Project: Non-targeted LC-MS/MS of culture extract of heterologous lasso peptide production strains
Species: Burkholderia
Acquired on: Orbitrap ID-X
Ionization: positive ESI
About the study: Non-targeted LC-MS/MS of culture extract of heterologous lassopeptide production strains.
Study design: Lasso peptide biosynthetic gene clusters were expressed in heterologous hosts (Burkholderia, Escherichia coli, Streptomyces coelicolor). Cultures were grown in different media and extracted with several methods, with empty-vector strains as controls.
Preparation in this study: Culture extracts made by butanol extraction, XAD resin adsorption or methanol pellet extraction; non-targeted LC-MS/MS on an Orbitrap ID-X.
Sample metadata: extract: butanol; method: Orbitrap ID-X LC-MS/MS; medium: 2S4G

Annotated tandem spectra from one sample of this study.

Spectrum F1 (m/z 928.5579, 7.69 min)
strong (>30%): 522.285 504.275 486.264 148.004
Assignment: Not annotated.

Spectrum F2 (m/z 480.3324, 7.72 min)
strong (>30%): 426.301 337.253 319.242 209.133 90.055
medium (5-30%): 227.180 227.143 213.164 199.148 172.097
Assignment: [M+H]+, C27H45NO6, CC(NC(=O)CCC(C)C1CCC2C3C(O)CC4CC(O)CCC4(C)C3CC(O)C12C)C(=O)O, Ala-CA [level 2].
Annotated peaks: m/z 90.055 C3H8NO2+; m/z 172.097 C8H14NO3+ (piece *C(C)CCC(=O)NC(C)C(=O)O); m/z 199.148 C15H19+; m/z 209.133 C16H17+; m/z 213.164 C16H21+; m/z 227.143 C16H19O+; m/z 227.180 C17H23+; m/z 319.242 C24H31+ (loss of C3H15NO6); m/z 337.253 C24H33O+ (loss of C3H13NO5); m/z 426.301 C27H40NO3+ (loss of 3 H2O)

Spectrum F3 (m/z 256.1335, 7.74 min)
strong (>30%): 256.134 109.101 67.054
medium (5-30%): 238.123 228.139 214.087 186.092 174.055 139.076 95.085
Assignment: Ion formula C16H18NO2+; adduct and structure open. (p = 0.99).
Annotated peaks: m/z 67.054 C5H7+ (loss of C11H11NO2); m/z 95.085 C7H11+ (loss of C9H7NO2); m/z 109.101 C8H13+ (loss of C8H5NO2); m/z 139.076 C8H11O2+ (loss of C8H7N); m/z 174.055 C10H8NO2+ (loss of C6H10); m/z 186.092 C12H12NO+ (loss of C4H6O); m/z 214.087 C13H12NO2+ (loss of C3H6); m/z 228.139 C15H18NO+ (loss of CO); m/z 238.123 C16H16NO+ (loss of H2O); m/z 256.134 precursor
